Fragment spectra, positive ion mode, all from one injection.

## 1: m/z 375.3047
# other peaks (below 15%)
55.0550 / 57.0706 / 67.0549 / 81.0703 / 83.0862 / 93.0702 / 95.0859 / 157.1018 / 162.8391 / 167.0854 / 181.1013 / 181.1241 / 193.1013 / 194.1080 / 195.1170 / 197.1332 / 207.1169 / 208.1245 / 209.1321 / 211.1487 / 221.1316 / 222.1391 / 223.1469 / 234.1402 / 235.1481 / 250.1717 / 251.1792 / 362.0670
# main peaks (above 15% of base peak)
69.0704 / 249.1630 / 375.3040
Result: Ion formula C28H39+; adduct and structure open. Retention 8.5 min.
Peak assignments: m/z 55.0550 C4H7+; m/z 57.0706 C4H9+; m/z 67.0549 C5H7+; m/z 69.0704 C5H9+; m/z 81.0703 C6H9+; m/z 83.0862 C6H11+; m/z 93.0702 C7H9+; m/z 95.0859 C7H11+; m/z 157.1018 C12H13+; m/z 167.0854 C13H11+; m/z 181.1013 C14H13+; m/z 193.1013 C15H13+; m/z 195.1170 C15H15+; m/z 207.1169 C16H15+; m/z 209.1321 C16H17+; m/z 211.1487 C16H19+; m/z 235.1481 C18H19+; m/z 250.1717 C19H22+•; m/z 251.1792 C19H23+; m/z 375.3040 C28H39+ precursor

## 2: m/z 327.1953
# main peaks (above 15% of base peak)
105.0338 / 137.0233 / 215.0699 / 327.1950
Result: Neutral formula C21H26O3 ([M+H]+); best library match Octabenzone, SMILES CCCCCCCCOc1ccc(C(=O)c2ccccc2)c(O)c1. Compound class: Benzene and substituted derivatives. Retention 8.6 min.
Peak assignments: m/z 105.0338 C7H5O+ benzoyl; m/z 137.0233 C7H5O3+; m/z 215.0699 C13H11O3+ from *Oc1ccc(C(=O)c2ccccc2)c(O)c1; m/z 327.1950 C21H27O3+ precursor

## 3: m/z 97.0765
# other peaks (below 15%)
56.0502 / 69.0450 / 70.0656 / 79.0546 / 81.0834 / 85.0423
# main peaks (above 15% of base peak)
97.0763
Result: Ion formula C5H9N2+; adduct and structure open. Likely class: Azoles. Retention 8.7 min.
Peak assignments: m/z 56.0502 C3H6N+; m/z 69.0450 C3H5N2+; m/z 70.0656 C4H8N+; m/z 97.0763 C5H9N2+ precursor

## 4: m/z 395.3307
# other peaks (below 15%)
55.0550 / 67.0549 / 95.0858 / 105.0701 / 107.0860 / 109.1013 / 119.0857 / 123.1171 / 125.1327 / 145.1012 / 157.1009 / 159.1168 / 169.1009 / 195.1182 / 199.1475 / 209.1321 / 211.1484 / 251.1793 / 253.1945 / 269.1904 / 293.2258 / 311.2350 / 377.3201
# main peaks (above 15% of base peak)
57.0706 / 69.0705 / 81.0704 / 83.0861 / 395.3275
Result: Likely formula C28H42O ([M+H]+, ion C28H43O+). Likely class: Steroids and steroid derivatives. Retention 8.7 min.
Peak assignments: m/z 55.0550 C4H7+; m/z 57.0706 C4H9+; m/z 67.0549 C5H7+; m/z 69.0705 C5H9+; m/z 81.0704 C6H9+; m/z 83.0861 C6H11+; m/z 95.0858 C7H11+; m/z 107.0860 C8H11+; m/z 109.1013 C8H13+; m/z 119.0857 C9H11+; m/z 125.1327 C9H17+; m/z 145.1012 C11H13+; m/z 157.1009 C12H13+; m/z 159.1168 C12H15+; m/z 199.1475 C15H19+; m/z 211.1484 C16H19+; m/z 251.1793 C19H23+; m/z 253.1945 C19H25+; m/z 293.2258 C22H29+; m/z 377.3201 C28H41+; m/z 395.3275 C28H43O+ precursor
Candidates, with the chance of each: CC(C)C(C)C=CC(C)C1CC=C2C3=C(CCC21C)C1(C)CCC(O)CC1=CC3 as [M+H]+, p=34%; Cerevisterol, CC(C)C(C)C=CC(C)C1CCC2C3=CC(O)C4(O)CC(O)CCC4(C)C3CCC21C as [M+H-2H2O]+, p=14%; none of these, p=52%

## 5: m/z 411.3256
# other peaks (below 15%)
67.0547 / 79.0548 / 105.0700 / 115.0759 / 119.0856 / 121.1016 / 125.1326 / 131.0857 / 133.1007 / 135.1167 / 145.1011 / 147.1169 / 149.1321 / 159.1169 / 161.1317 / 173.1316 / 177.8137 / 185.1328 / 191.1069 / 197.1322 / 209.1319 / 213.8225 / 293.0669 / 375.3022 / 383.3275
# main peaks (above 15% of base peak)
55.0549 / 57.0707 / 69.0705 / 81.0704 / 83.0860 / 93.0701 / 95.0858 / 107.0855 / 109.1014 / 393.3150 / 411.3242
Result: Ion formula C28H43O2+; adduct and structure open. Retention 8.8 min.
Peak assignments: m/z 55.0549 C4H7+; m/z 57.0707 C4H9+; m/z 67.0547 C5H7+; m/z 69.0705 C5H9+; m/z 79.0548 C6H7+; m/z 81.0704 C6H9+; m/z 83.0860 C6H11+; m/z 93.0701 C7H9+; m/z 95.0858 C7H11+; m/z 105.0700 C8H9+; m/z 107.0855 C8H11+; m/z 109.1014 C8H13+; m/z 115.0759 C6H11O2+; m/z 119.0856 C9H11+; m/z 121.1016 C9H13+; m/z 125.1326 C9H17+; m/z 131.0857 C10H11+; m/z 133.1007 C10H13+; m/z 135.1167 C10H15+; m/z 145.1011 C11H13+; m/z 147.1169 C11H15+; m/z 149.1321 C11H17+; m/z 159.1169 C12H15+; m/z 185.1328 C14H17+; m/z 191.1069 C12H15O2+; m/z 197.1322 C15H17+; m/z 209.1319 C16H17+; m/z 393.3150 C28H41O+; m/z 411.3242 C28H43O2+ precursor

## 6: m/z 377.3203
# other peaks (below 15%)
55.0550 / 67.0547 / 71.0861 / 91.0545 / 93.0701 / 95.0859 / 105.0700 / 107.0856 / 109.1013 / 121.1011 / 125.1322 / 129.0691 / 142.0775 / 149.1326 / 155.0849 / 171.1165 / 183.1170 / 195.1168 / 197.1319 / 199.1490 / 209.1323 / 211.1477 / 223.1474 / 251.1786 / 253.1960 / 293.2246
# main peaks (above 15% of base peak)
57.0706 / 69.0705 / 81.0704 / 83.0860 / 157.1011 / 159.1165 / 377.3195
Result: Ion formula C28H41+; adduct and structure open. Retention 8.8 min.
Peak assignments: m/z 55.0550 C4H7+; m/z 57.0706 C4H9+; m/z 67.0547 C5H7+; m/z 69.0705 C5H9+; m/z 81.0704 C6H9+; m/z 83.0860 C6H11+; m/z 93.0701 C7H9+; m/z 95.0859 C7H11+; m/z 105.0700 C8H9+; m/z 107.0856 C8H11+; m/z 109.1013 C8H13+; m/z 125.1322 C9H17+; m/z 149.1326 C11H17+; m/z 155.0849 C12H11+; m/z 157.1011 C12H13+; m/z 159.1165 C12H15+; m/z 171.1165 C13H15+; m/z 183.1170 C14H15+; m/z 195.1168 C15H15+; m/z 197.1319 C15H17+; m/z 209.1323 C16H17+; m/z 211.1477 C16H19+; m/z 253.1960 C19H25+; m/z 377.3195 C28H41+ precursor

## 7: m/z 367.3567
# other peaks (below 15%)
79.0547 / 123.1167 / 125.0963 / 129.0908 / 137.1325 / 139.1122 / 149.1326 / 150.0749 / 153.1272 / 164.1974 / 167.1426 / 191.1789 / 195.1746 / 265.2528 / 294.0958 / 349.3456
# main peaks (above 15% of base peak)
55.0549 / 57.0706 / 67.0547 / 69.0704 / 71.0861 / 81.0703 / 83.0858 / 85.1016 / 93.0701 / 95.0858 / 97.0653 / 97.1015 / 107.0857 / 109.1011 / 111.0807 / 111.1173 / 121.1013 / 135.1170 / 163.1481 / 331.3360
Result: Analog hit: FA 22:1 | [M+H]+ | delta +28.0313 | +C2H4. Ion C24H47O2+, neutral C24H46O2. Probably C2H4 more (chain two carbons longer, or two methyls); the site is not known. Retention 8.9 min.
Peak assignments: m/z 55.0549 C4H7+; m/z 57.0706 C4H9+; m/z 67.0547 C5H7+; m/z 69.0704 C5H9+; m/z 71.0861 C5H11+; m/z 79.0547 C6H7+; m/z 81.0703 C6H9+; m/z 83.0858 C6H11+; m/z 85.1016 C6H13+; m/z 93.0701 C7H9+; m/z 95.0858 C7H11+; m/z 97.0653 C6H9O+; m/z 97.1015 C7H13+; m/z 107.0857 C8H11+; m/z 109.1011 C8H13+; m/z 111.0807 C7H11O+; m/z 111.1173 C8H15+; m/z 121.1013 C9H13+; m/z 123.1167 C9H15+; m/z 125.0963 C8H13O+; m/z 135.1170 C10H15+; m/z 137.1325 C10H17+; m/z 139.1122 C9H15O+; m/z 149.1326 C11H17+; m/z 153.1272 C10H17O+; m/z 163.1481 C12H19+; m/z 167.1426 C11H19O+; m/z 191.1789 C14H23+; m/z 331.3360 C24H43+; m/z 349.3456 C24H45O+

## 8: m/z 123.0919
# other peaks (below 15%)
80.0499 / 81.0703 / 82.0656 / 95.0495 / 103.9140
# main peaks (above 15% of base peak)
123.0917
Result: Ion formula C7H11N2+; adduct and structure open. Retention 8.9 min.
Peak assignments: m/z 80.0499 C5H6N+; m/z 81.0703 C6H9+; m/z 82.0656 C5H8N+; m/z 123.0917 C7H11N2+ precursor

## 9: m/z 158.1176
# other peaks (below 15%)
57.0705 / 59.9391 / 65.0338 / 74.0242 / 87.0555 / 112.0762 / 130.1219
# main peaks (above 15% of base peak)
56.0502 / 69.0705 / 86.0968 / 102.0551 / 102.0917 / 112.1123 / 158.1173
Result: Likely formula C8H15NO2 ([M+H]+, ion C8H16NO2+). Retention 9.0 min.
Peak assignments: m/z 56.0502 C3H6N+; m/z 57.0705 C4H9+; m/z 69.0705 C5H9+; m/z 74.0242 C2H4NO2+; m/z 86.0968 C5H12N+; m/z 102.0551 C4H8NO2+; m/z 102.0917 C5H12NO+; m/z 112.0762 C6H10NO+; m/z 112.1123 C7H14N+; m/z 130.1219 C7H16NO+; m/z 158.1173 C8H16NO2+ precursor
Candidates for C8H15NO2 [M+H]+, with the chance of each: 2-(ethenylamino)-4-methylpentanoic acid, C=CNC(CC(C)C)C(=O)O, p=13%; 2-methyl-4-(2-methylpropyl)-1,3-oxazolidin-5-one, CC(C)CC1NC(C)OC1=O, p=4%; none of these, p=83%

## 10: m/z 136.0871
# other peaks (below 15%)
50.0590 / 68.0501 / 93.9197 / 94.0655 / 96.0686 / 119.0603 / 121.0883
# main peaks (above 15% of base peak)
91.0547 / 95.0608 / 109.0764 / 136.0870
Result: Ion formula C7H10N3+; adduct and structure open. Retention 9.1 min.
Peak assignments: m/z 68.0501 C4H6N+; m/z 94.0655 C6H8N+; m/z 95.0608 C5H7N2+; m/z 109.0764 C6H9N2+; m/z 119.0603 C7H7N2+; m/z 136.0870 C7H10N3+ precursor

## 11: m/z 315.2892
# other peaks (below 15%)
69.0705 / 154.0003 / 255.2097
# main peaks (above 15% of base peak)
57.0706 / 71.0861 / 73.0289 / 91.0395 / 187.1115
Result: Likely formula C19H38O3 ([M+H]+, ion C19H39O3+). Retention 9.1 min.
Peak assignments: m/z 57.0706 C4H9+; m/z 69.0705 C5H9+; m/z 71.0861 C5H11+; m/z 73.0289 C3H5O2+; m/z 91.0395 C3H7O3+
Candidates for C19H38O3 [M+H]+, with the chance of each: hexadecyl 3-hydroxypropanoate, CCCCCCCCCCCCCCCCOC(=O)CCO, p=21%; hexadecyl 2-hydroxypropanoate, CCCCCCCCCCCCCCCCOC(=O)C(C)O, p=6%; none of these, p=73%

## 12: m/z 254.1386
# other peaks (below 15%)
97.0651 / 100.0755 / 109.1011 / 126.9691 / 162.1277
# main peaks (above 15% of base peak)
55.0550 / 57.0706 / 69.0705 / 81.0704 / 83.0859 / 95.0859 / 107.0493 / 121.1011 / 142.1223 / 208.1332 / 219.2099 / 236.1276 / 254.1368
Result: Ion formula C13H20NO4+; adduct and structure open. Retention 9.1 min.
Peak assignments: m/z 55.0550 C4H7+; m/z 57.0706 C4H9+; m/z 69.0705 C5H9+; m/z 81.0704 C6H9+; m/z 83.0859 C6H11+; m/z 95.0859 C7H11+; m/z 97.0651 C6H9O+; m/z 100.0755 C5H10NO+; m/z 107.0493 C7H7O+; m/z 109.1011 C8H13+; m/z 121.1011 C9H13+; m/z 142.1223 C8H16NO+; m/z 162.1277 C11H16N+; m/z 208.1332 C12H18NO2+; m/z 236.1276 C13H18NO3+; m/z 254.1368 C13H20NO4+ precursor

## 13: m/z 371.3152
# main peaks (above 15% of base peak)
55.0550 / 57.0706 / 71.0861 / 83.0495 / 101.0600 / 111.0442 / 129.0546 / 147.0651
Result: Level 2: Di(2-ethylhexyl) adipate | C22H42O4 | [M+H]+ | CCCCC(CC)COC(=O)CCCCC(=O)OCC(CC)CCCC. Belongs to Lipids and lipid-like molecules > Fatty Acyls. Retention 9.1 min.
Peak assignments: m/z 55.0550 C4H7+; m/z 57.0706 C4H9+ from *CCCC; m/z 71.0861 C5H11+; m/z 83.0495 C5H7O+; m/z 101.0600 C5H9O2+; m/z 111.0442 C6H7O2+; m/z 129.0546 C6H9O3+; m/z 147.0651 C6H11O4+

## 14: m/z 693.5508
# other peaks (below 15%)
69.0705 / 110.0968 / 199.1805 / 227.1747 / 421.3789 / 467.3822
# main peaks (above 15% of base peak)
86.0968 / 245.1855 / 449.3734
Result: Likely formula C39H72N4O6 ([M+H]+, ion C39H73N4O6+). Likely class: Peptidomimetics. Retention 9.1 min.
Peak assignments: m/z 86.0968 C5H12N+; m/z 110.0968 C7H12N+; m/z 199.1805 C11H23N2O+; m/z 245.1855 C12H25N2O3+; m/z 421.3789 C26H49N2O2+; m/z 449.3734 C27H49N2O3+; m/z 467.3822 C22H51N4O6+

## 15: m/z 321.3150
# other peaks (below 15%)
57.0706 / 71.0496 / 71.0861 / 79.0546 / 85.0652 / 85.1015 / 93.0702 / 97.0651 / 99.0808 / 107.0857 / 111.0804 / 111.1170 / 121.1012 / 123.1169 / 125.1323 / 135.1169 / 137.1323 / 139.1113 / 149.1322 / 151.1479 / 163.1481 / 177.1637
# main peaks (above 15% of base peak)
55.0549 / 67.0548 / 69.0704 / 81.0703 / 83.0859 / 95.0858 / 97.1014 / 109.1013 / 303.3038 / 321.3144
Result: Ion formula C22H41O+; adduct and structure open. Likely class: Fatty Acyls. Retention 9.1 min.
Peak assignments: m/z 55.0549 C4H7+; m/z 57.0706 C4H9+; m/z 67.0548 C5H7+; m/z 69.0704 C5H9+; m/z 71.0861 C5H11+; m/z 79.0546 C6H7+; m/z 81.0703 C6H9+; m/z 83.0859 C6H11+; m/z 85.1015 C6H13+; m/z 93.0702 C7H9+; m/z 95.0858 C7H11+; m/z 97.0651 C6H9O+; m/z 97.1014 C7H13+; m/z 99.0808 C6H11O+; m/z 107.0857 C8H11+; m/z 109.1013 C8H13+; m/z 111.0804 C7H11O+; m/z 111.1170 C8H15+; m/z 121.1012 C9H13+; m/z 123.1169 C9H15+; m/z 125.1323 C9H17+; m/z 135.1169 C10H15+; m/z 137.1323 C10H17+; m/z 149.1322 C11H17+; m/z 163.1481 C12H19+; m/z 303.3038 C22H39+; m/z 321.3144 C22H41O+ precursor

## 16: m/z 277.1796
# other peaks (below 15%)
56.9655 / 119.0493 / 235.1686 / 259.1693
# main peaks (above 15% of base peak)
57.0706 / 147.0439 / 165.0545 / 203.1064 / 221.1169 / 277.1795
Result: Ion formula C17H25O3+; adduct and structure open. Likely class: Cinnamic acids and derivatives. Retention 9.1 min.
Peak assignments: m/z 57.0706 C4H9+; m/z 119.0493 C8H7O+; m/z 147.0439 C9H7O2+; m/z 165.0545 C9H9O3+; m/z 203.1064 C13H15O2+; m/z 221.1169 C13H17O3+; m/z 259.1693 C17H23O2+; m/z 277.1795 C17H25O3+ precursor

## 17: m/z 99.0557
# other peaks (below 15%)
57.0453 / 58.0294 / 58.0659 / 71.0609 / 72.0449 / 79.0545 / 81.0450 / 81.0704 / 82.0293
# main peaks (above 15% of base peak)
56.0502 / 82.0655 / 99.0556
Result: Ion formula C4H7N2O+; adduct and structure open. Retention 9.2 min.
Peak assignments: m/z 56.0502 C3H6N+; m/z 57.0453 C2H5N2+; m/z 58.0294 C2H4NO+; m/z 71.0609 C3H7N2+; m/z 72.0449 C3H6NO+; m/z 81.0450 C4H5N2+; m/z 82.0293 C4H4NO+; m/z 99.0556 C4H7N2O+ precursor

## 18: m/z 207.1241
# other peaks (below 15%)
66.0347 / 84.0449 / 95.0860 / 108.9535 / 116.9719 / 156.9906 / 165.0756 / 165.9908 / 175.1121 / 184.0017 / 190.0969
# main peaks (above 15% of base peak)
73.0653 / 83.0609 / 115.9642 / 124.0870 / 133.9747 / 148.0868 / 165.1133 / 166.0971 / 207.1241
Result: Ion formula C10H15N4O+; adduct and structure open. Retention 9.3 min.
Peak assignments: m/z 73.0653 C4H9O+; m/z 83.0609 C4H7N2+; m/z 84.0449 C4H6NO+; m/z 95.0860 C7H11+; m/z 124.0870 C6H10N3+; m/z 148.0868 C8H10N3+; m/z 165.1133 C8H13N4+; m/z 166.0971 C8H12N3O+; m/z 190.0969 C10H12N3O+; m/z 207.1241 C10H15N4O+ precursor

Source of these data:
Instrument: Q Exactive Plus
Preparation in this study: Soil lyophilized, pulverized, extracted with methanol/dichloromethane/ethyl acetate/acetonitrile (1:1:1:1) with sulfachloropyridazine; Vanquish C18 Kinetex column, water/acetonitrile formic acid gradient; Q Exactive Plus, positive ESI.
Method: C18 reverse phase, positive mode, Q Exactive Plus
State: FL
Setting: city: Saint Petersburg
Extract: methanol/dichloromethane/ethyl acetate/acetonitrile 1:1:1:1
Material: backyard soil
Study: Universtiy of Oklahoma USA soils 2019
